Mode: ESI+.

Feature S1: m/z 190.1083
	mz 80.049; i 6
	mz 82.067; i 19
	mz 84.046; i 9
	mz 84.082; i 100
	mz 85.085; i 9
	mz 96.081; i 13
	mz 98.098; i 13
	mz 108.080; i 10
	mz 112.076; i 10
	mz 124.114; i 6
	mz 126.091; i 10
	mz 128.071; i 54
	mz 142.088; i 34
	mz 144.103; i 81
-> Ion formula C8H16NO4+; adduct and structure open. Likely class: Carboxylic acids and derivatives. Confidence 0.98. RT = 0.3 min.
Peaks:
  80.049 = C5H6N+
  82.067 = C5H8N+
  84.082 = C5H10N+
  96.081 = C6H10N+
  98.098 = C6H12N+
  112.076 = C6H10NO+
  126.091 = C7H12NO+
  128.071 = C6H10NO2+
  142.088 = C7H12NO2+
  144.103 = C7H14NO2+

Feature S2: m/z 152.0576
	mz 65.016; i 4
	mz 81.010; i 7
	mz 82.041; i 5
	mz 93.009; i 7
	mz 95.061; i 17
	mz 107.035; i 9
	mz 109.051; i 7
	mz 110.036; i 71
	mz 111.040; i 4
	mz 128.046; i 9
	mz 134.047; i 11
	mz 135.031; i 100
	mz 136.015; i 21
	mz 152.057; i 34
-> C5H5N5O, [M+H]+: guanine or an isomer (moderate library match). Nc1nc(=O)c2[nH]cnc2[nH]1. RT = 0.3 min.
Peaks:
  109.051 = C4H5N4+
  110.036 = C4H4N3O+
  134.047 = C5H4N5+
  135.031 = C5H3N4O+
  152.057 = precursor

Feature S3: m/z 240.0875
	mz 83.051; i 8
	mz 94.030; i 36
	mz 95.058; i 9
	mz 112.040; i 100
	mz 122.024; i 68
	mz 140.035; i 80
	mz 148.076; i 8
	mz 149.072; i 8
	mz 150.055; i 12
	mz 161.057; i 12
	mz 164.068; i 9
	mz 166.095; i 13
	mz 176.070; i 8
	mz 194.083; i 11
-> Ion C11H14NO5+, likely [M+H]+ of C11H13NO5; structure open. Likely class: Pyridines and derivatives. Confidence 0.93. RT = 0.4 min.
Peaks:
  83.051 = C5H7O+
  94.030 = C5H4NO+
  112.040 = C5H6NO2+
  122.024 = C6H4NO2+
  140.035 = C6H6NO3+
  148.076 = C9H10NO+
  150.055 = C8H8NO2+
  176.070 = C10H10NO2+
  194.083 = C10H12NO3+

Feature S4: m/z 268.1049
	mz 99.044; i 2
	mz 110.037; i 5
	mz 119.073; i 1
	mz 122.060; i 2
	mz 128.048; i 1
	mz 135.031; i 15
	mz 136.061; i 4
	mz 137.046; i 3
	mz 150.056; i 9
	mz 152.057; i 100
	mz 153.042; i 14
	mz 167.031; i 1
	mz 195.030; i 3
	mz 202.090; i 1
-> Ion C10H14N5O4+, likely [M+H]+ of C10H13N5O4; structure open. Likely class: Purine nucleosides. Confidence 0.98. RT = 0.4 min.
Peaks:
  135.031 = C5H3N4O+
  150.056 = C8H8NO2+
  152.057 = C5H6N5O+
  153.042 = C5H5N4O2+
Ranked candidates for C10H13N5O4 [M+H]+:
  2'-Deoxyguanosine, N=c1nc(O)c2ncn(C3CC(O)C(CO)O3)c2[nH]1 0.30
  Nc1nc(=O)c2ncn(C3OC(CO)CC3O)c2[nH]1 0.06
  something else 0.64

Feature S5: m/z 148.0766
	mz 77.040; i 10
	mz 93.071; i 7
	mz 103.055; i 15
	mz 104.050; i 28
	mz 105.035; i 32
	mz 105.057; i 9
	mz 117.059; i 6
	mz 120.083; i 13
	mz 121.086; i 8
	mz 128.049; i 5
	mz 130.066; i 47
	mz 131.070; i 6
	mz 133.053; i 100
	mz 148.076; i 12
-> Level 2: 3-methyl-2-oxindole | C9H9NO | [M+H]+ | CC1C(=O)Nc2ccccc21 Alternative with the same formula: Cc1c(O)[nH]c2ccccc12. RT = 1.2 min.
Peaks:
  77.040 = C6H5+
  93.071 = C7H9+
  103.055 = C8H7+
  104.050 = C7H6N+
  105.035 = C7H5O+
  130.066 = C9H8N+
  148.076 = precursor

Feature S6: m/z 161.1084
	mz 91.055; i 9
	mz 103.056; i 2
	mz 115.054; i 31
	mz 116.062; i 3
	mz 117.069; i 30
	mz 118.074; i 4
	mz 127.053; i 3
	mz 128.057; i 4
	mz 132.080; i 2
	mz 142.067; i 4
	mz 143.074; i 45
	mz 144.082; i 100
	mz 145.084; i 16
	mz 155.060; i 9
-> Ion formula C10H13N2+; adduct and structure open. Confidence 1.00. RT = 1.4 min.
Peaks:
  91.055 = C7H7+
  115.054 = C9H7+
  117.069 = C9H9+
  144.082 = C10H10N+

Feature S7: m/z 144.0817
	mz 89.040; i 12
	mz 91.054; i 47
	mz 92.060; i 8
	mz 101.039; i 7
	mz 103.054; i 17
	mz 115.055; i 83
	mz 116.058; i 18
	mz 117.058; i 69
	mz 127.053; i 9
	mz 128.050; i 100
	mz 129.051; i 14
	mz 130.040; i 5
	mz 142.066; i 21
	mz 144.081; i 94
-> Ion formula C10H10N+; adduct and structure open. Likely class: Indoles and derivatives. Confidence 1.00. RT = 1.5 min.
Peaks:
  89.040 = C7H5+
  91.054 = C7H7+
  101.039 = C8H5+
  103.054 = C8H7+
  115.055 = C9H7+
  127.053 = C10H7+
  128.050 = C9H6N+
  144.081 = precursor

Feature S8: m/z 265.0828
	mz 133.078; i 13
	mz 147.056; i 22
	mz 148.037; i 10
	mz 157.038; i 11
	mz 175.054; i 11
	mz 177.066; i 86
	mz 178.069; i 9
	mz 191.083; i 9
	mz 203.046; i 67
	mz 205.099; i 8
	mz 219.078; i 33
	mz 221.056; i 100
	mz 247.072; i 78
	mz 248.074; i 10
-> Ion C12H13N2O5+, likely [M+H]+ of C12H12N2O5; structure open. Confidence 0.97. RT = 2.3 min.
Peaks:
  133.078 = C8H9N2+
  147.056 = C8H7N2O+
  177.066 = C9H9N2O2+
  191.083 = C10H11N2O2+
  203.046 = C10H7N2O3+
  219.078 = C11H11N2O3+
  221.056 = C10H9N2O4+
  247.072 = C12H11N2O4+
Ranked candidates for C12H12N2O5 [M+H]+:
  temodox, Cc1c(C(=O)OCCO)[n+]([O-])c2ccccc2[n+]1[O-] 0.45
  something else 0.55

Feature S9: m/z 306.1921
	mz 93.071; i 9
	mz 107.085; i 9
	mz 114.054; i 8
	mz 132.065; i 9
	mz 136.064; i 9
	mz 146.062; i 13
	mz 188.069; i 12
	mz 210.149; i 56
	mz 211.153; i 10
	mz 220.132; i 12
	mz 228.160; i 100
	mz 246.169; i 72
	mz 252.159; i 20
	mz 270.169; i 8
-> Ion C14H28NO6+, likely [M+H]+ of C14H27NO6; structure open. Confidence 0.93. RT = 2.7 min.
Peaks:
  93.071 = C7H9+
  107.085 = C8H11+
  114.054 = C5H8NO2+
  132.065 = C5H10NO3+
  146.062 = C9H8NO+
  210.149 = C12H20NO2+
  228.160 = C12H22NO3+
  246.169 = C12H24NO4+
  252.159 = C14H22NO3+
  270.169 = C14H24NO4+

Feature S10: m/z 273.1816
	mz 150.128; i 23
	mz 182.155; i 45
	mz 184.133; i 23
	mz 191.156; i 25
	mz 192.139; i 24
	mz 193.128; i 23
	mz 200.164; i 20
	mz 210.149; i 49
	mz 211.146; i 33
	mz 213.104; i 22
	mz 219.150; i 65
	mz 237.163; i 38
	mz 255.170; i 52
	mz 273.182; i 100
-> Best ion formula, uncertain: C13H25N2O4+. Confidence 0.74. RT = 2.8 min.
Peaks:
  150.128 = C10H16N+
  182.155 = C11H20NO+
  184.133 = C10H18NO2+
  191.156 = C12H19N2+
  192.139 = C12H18NO+
  200.164 = C11H22NO2+
  210.149 = C12H20NO2+
  211.146 = C11H19N2O2+
  219.150 = C13H19N2O+
  237.163 = C13H21N2O2+
  255.170 = C13H23N2O3+
  273.182 = precursor

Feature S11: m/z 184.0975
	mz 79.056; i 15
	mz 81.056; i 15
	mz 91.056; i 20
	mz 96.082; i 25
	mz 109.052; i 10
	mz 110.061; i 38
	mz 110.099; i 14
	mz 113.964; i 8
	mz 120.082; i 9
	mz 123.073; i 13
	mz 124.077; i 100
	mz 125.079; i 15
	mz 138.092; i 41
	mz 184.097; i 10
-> Ion C9H14NO3+, likely [M+H]+ of C9H13NO3; structure open. Confidence 0.95. RT = 2.9 min.
Peaks:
  79.056 = C6H7+
  96.082 = C6H10N+
  110.061 = C6H8NO+
  120.082 = C8H10N+
  124.077 = C7H10NO+
  138.092 = C8H12NO+
  184.097 = precursor

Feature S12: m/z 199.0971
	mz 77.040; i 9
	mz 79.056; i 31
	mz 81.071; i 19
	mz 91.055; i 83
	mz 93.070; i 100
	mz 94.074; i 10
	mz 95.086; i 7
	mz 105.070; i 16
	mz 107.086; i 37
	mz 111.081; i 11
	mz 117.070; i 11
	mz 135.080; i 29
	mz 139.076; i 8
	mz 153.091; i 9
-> Ion C10H15O4+, likely [M+H]+ of C10H14O4; structure open. Confidence 0.98. RT = 2.9 min.
Peaks:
  77.040 = C6H5+
  79.056 = C6H7+
  81.071 = C6H9+
  91.055 = C7H7+
  93.070 = C7H9+
  95.086 = C7H11+
  105.070 = C8H9+
  107.086 = C8H11+
  111.081 = C7H11O+
  117.070 = C9H9+
  135.080 = C9H11O+
  139.076 = C8H11O2+
  153.091 = C9H13O2+

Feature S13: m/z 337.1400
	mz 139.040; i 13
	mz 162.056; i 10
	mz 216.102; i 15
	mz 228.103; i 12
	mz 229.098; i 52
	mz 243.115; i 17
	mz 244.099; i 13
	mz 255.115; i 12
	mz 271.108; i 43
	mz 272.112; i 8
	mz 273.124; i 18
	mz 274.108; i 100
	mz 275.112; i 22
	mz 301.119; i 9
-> Ion C16H21N2O6+, likely [M+H]+ of C16H20N2O6; structure open. Confidence 0.81. RT = 3.0 min.
Peaks:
  139.040 = C7H7O3+
  162.056 = C9H8NO2+
  216.102 = C13H14NO2+
  228.103 = C14H14NO2+
  229.098 = C13H13N2O2+
  243.115 = C14H15N2O2+
  244.099 = C14H14NO3+
  255.115 = C15H15N2O2+
  271.108 = C15H15N2O3+
  273.124 = C15H17N2O3+
  274.108 = C15H16NO4+
  301.119 = C16H17N2O4+

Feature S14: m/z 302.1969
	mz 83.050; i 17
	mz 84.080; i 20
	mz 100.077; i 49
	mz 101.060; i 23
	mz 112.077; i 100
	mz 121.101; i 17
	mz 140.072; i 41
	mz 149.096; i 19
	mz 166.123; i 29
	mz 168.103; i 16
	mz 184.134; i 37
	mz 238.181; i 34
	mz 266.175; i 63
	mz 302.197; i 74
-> Ion formula C15H28NO5+; adduct and structure open. Confidence 0.92. RT = 3.0 min.
Peaks:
  83.050 = C5H7O+
  84.080 = C5H10N+
  100.077 = C5H10NO+
  101.060 = C5H9O2+
  112.077 = C6H10NO+
  121.101 = C9H13+
  140.072 = C7H10NO2+
  149.096 = C10H13O+
  166.123 = C10H16NO+
  168.103 = C9H14NO2+
  184.134 = C10H18NO2+
  238.181 = C14H24NO2+
  266.175 = C15H24NO3+
  302.197 = precursor

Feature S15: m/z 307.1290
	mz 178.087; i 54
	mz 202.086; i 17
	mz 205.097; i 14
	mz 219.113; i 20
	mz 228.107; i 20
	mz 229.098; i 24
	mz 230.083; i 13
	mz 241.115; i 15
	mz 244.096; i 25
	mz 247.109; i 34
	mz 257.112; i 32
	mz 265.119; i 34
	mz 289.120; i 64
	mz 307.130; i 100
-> Ion C15H19N2O5+, likely [M+H]+ of C15H18N2O5; structure open. Confidence 0.80. RT = 3.1 min.
Peaks:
  178.087 = C10H12NO2+
  202.086 = C12H12NO2+
  205.097 = C11H13N2O2+
  219.113 = C12H15N2O2+
  229.098 = C13H13N2O2+
  230.083 = C13H12NO3+
  244.096 = C14H14NO3+
  247.109 = C13H15N2O3+
  257.112 = C11H17N2O5+
  265.119 = C13H17N2O4+
  289.120 = C15H17N2O4+
  307.130 = precursor

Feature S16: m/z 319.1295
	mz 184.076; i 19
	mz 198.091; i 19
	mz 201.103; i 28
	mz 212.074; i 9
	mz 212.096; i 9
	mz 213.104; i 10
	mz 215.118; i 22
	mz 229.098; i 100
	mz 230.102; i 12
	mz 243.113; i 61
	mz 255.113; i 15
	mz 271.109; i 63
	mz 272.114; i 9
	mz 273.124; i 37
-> Ion formula C16H19N2O5+; adduct and structure open. Confidence 0.99. RT = 3.1 min.
Peaks:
  184.076 = C12H10NO+
  198.091 = C13H12NO+
  201.103 = C12H13N2O+
  212.074 = C13H10NO2+
  213.104 = C13H13N2O+
  215.118 = C13H15N2O+
  229.098 = C13H13N2O2+
  243.113 = C14H15N2O2+
  255.113 = C15H15N2O2+
  271.109 = C15H15N2O3+
  273.124 = C15H17N2O3+

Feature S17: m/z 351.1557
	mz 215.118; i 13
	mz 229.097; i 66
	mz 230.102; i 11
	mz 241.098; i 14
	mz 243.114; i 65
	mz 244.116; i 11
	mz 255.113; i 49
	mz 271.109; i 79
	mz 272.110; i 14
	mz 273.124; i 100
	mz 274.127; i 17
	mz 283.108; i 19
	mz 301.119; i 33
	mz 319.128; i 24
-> Ion C17H23N2O6+, likely [M+H]+ of C17H22N2O6; structure open. Confidence 0.94. RT = 3.2 min.
Peaks:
  215.118 = C13H15N2O+
  229.097 = C13H13N2O2+
  241.098 = C14H13N2O2+
  243.114 = C14H15N2O2+
  255.113 = C15H15N2O2+
  271.109 = C15H15N2O3+
  273.124 = C15H17N2O3+
  283.108 = C16H15N2O3+
  301.119 = C16H17N2O4+
  319.128 = C16H19N2O5+

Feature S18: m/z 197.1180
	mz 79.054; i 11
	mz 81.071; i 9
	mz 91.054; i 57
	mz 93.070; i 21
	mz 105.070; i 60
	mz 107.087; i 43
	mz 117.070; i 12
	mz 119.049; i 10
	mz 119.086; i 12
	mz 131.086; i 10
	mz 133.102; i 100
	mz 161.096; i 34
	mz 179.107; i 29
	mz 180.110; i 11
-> Loliolide, C11H16O3, [M+H]+, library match (level 2). SMILES CC1(C)CC(O)CC2(C)OC(=O)C=C12. RT = 3.3 min.
Peaks:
  79.054 = C6H7+
  81.071 = C6H9+
  91.054 = C7H7+
  93.070 = C7H9+
  105.070 = C8H9+
  107.087 = C8H11+
  117.070 = C9H9+
  119.086 = C9H11+
  131.086 = C10H11+
  133.102 = C10H13+
  161.096 = C11H13O+
  179.107 = C11H15O2+

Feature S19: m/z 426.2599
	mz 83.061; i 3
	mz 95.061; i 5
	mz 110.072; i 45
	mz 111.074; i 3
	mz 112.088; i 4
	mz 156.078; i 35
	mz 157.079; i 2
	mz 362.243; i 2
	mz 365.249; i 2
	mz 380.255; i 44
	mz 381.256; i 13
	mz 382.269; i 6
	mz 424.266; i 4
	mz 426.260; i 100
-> Ion C21H36N3O6+, likely [M+H]+ of C21H35N3O6; structure open. Likely class: Carboxylic acids and derivatives. Confidence 0.87. RT = 3.4 min.
Peaks:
  83.061 = C4H7N2+
  95.061 = C5H7N2+
  110.072 = C5H8N3+
  112.088 = C5H10N3+
  156.078 = C6H10N3O2+
  380.255 = C20H34N3O4+
  382.269 = C20H36N3O4+
  426.260 = precursor

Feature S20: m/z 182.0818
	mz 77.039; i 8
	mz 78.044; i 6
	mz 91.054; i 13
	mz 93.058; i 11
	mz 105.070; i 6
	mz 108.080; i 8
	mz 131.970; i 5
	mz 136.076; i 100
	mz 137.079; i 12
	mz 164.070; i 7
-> Ion C9H12NO3+, likely [M+H]+ of C9H11NO3; structure open. Confidence 0.89. RT = 3.5 min.
Peaks:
  77.039 = C6H5+
  91.054 = C7H7+
  105.070 = C8H9+
  108.080 = C7H10N+
  136.076 = C8H10NO+
  164.070 = C9H10NO2+

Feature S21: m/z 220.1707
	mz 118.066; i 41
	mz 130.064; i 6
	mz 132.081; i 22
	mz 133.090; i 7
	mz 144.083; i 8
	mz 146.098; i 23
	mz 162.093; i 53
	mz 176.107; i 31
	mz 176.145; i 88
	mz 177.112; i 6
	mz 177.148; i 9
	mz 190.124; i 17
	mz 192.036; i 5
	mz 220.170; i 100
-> Ion C14H22NO+, likely [M+H]+ of C14H21NO; structure open. Confidence 0.96. RT = 3.5 min.
Peaks:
  118.066 = C8H8N+
  132.081 = C9H10N+
  146.098 = C10H12N+
  162.093 = C10H12NO+
  176.107 = C11H14NO+
  176.145 = C12H18N+
  190.124 = C12H16NO+
  220.170 = precursor
Ranked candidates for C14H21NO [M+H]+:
  4-(4-butylphenyl)morpholine, CCCCc1ccc(N2CCOCC2)cc1 0.14
  4-[4-(2-methylpropyl)phenyl]morpholine, CC(C)Cc1ccc(N2CCOCC2)cc1 0.05
  4-[3-(2-methylpropyl)phenyl]morpholine, CC(C)Cc1cccc(N2CCOCC2)c1 0.04
  something else 0.77

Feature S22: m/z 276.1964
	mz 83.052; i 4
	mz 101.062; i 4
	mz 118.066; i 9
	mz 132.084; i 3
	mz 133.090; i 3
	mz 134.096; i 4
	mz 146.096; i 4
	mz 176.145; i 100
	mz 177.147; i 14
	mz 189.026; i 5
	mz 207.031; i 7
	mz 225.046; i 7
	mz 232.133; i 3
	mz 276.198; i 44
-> Ion formula C17H26NO2+; adduct and structure open. Confidence 0.99. RT = 3.9 min.
Peaks:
  118.066 = C8H8N+
  146.096 = C10H12N+
  176.145 = C12H18N+
  276.198 = precursor

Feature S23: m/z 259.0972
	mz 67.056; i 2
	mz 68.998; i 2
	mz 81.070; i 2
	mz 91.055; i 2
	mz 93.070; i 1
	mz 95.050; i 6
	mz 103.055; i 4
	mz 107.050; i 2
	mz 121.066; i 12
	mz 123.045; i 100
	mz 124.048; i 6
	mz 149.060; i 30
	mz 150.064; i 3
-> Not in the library, but it fragments like butein (O=C(C=Cc1ccc(O)c(O)c1)c1ccc(O)cc1O) offset by -13.9793 = +H2 -O. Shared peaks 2, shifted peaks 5. So [M+H]+ of C15H14O4. Most simply a carbonyl reduced to CH2, position undetermined. The link is tentative. RT = 4.0 min.
Peaks:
  68.998 = C3HO2+
  93.070 = C7H9+
  95.050 = C6H7O+
  103.055 = C8H7+
  107.050 = C7H7O+
  121.066 = C8H9O+
  123.045 = C7H7O2+
  149.060 = C9H9O2+

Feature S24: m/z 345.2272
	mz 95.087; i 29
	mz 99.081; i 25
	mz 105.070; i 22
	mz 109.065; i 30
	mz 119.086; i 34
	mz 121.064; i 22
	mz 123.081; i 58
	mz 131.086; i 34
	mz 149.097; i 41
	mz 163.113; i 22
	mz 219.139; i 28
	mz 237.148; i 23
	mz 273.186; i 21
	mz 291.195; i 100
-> Ion C18H33O6+, likely [M+H]+ of C18H32O6; structure open. Confidence 0.95. RT = 4.2 min.
Peaks:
  95.087 = C7H11+
  99.081 = C6H11O+
  105.070 = C8H9+
  109.065 = C7H9O+
  119.086 = C9H11+
  121.064 = C8H9O+
  123.081 = C8H11O+
  131.086 = C10H11+
  149.097 = C10H13O+
  163.113 = C11H15O+
  273.186 = C18H25O2+
  291.195 = C18H27O3+
Ranked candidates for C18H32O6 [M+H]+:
  delta14-9-PhytoF, CCC(O)C=CC(O)C1CC(O)C(CCCCCCCC(=O)O)O1 0.08
  FA 18:2+4O, CCC(O)C1CC(O)C(C=CC(O)CCCCCCCC(=O)O)O1 0.05
  delta14-10-PhytoF, CCC(O)C=CC1OC(C(O)CCCCCCCC(=O)O)CC1O 0.04
  something else 0.83

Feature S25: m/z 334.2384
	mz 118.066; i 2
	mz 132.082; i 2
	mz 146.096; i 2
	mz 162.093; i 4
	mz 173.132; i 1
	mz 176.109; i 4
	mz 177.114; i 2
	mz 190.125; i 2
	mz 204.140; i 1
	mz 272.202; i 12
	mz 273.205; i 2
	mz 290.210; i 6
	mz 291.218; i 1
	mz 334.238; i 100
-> Ion C20H32NO3+, likely [M+H]+ of C20H31NO3; structure open. Confidence 0.84. RT = 4.3 min.
Peaks:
  118.066 = C8H8N+
  132.082 = C9H10N+
  146.096 = C10H12N+
  162.093 = C10H12NO+
  173.132 = C13H17+
  176.109 = C11H14NO+
  190.125 = C12H16NO+
  204.140 = C13H18NO+
  272.202 = C18H26NO+
  290.210 = C18H28NO2+
  334.238 = precursor

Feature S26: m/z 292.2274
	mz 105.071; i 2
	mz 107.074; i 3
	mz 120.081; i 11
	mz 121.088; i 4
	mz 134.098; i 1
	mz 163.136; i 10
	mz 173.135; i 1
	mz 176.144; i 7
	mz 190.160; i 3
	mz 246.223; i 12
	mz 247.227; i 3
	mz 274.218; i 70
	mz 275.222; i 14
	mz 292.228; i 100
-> Ion C18H30NO2+, likely [M+H]+ of C18H29NO2; structure open. Confidence 0.98. RT = 4.3 min.
Peaks:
  120.081 = C8H10N+
  176.144 = C12H18N+
  246.223 = C17H28N+
  274.218 = C18H28NO+
  292.228 = precursor

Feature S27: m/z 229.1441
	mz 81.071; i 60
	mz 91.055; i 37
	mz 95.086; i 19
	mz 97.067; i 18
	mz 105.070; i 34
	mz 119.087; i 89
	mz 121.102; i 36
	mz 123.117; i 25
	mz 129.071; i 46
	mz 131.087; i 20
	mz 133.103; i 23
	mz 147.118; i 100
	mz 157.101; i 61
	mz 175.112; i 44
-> Ion C12H21O4+, likely [M+H]+ of C12H20O4; structure open. Confidence 0.88. RT = 4.3 min.
Peaks:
  81.071 = C6H9+
  91.055 = C7H7+
  95.086 = C7H11+
  97.067 = C6H9O+
  105.070 = C8H9+
  119.087 = C9H11+
  121.102 = C9H13+
  123.117 = C9H15+
  129.071 = C10H9+
  131.087 = C10H11+
  133.103 = C10H13+
  147.118 = C11H15+
  157.101 = C12H13+
  175.112 = C12H15O+

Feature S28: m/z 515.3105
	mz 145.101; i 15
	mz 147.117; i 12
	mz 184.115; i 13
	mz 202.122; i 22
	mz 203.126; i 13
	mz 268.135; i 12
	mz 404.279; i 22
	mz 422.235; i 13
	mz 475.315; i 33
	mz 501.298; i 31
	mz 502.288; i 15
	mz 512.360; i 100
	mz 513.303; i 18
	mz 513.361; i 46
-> No confident match or formula. RT = 4.5 min

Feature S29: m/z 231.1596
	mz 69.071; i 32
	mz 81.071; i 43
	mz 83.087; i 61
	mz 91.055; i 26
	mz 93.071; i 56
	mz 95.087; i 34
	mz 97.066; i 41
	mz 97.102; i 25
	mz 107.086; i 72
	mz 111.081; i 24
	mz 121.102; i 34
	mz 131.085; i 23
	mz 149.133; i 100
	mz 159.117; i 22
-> Level 3: C12H22O4 | [M+H]+ | Dodecanedioic acid or isomer | O=C(O)CCCCCCCCCCC(=O)O The spectrum does not place double bonds or branches. Compound class: Lipids and lipid-like molecules / Fatty Acyls. RT = 4.8 min.
Peaks:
  69.071 = C5H9+
  81.071 = C6H9+
  83.087 = C6H11+
  91.055 = C7H7+
  93.071 = C7H9+
  95.087 = C7H11+
  97.066 = C6H9O+
  97.102 = C7H13+
  107.086 = C8H11+
  111.081 = C7H11O+
  121.102 = C9H13+
  131.085 = C10H11+
  149.133 = C11H17+
  159.117 = C12H15+

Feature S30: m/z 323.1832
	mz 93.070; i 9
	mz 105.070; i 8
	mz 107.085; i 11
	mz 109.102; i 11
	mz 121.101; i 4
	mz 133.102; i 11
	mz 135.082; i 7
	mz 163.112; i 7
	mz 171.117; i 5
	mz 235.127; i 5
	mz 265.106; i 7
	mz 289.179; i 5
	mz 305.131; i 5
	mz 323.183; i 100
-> Ion C16H28NaO5+, likely [M+Na]+ of C16H28O5; structure open. This ion alone may not settle the call. Confidence 0.92. RT = 4.8 min.
Peaks:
  93.070 = C7H9+
  105.070 = C8H9+
  109.102 = C8H13+
  121.101 = C9H13+
  133.102 = C10H13+
  135.082 = C9H11O+
  163.112 = C11H15O+
  171.117 = C13H15+
  265.106 = C12H18NaO5+
  323.183 = precursor

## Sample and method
Species: Ceratotherium simum simum
Acquired on: maXis
Preparation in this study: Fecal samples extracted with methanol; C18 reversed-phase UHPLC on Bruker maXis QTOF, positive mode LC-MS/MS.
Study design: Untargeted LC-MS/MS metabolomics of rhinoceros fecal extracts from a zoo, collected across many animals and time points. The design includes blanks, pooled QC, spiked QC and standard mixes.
Extract: methanol
Method: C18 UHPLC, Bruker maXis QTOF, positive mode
Material: feces
Data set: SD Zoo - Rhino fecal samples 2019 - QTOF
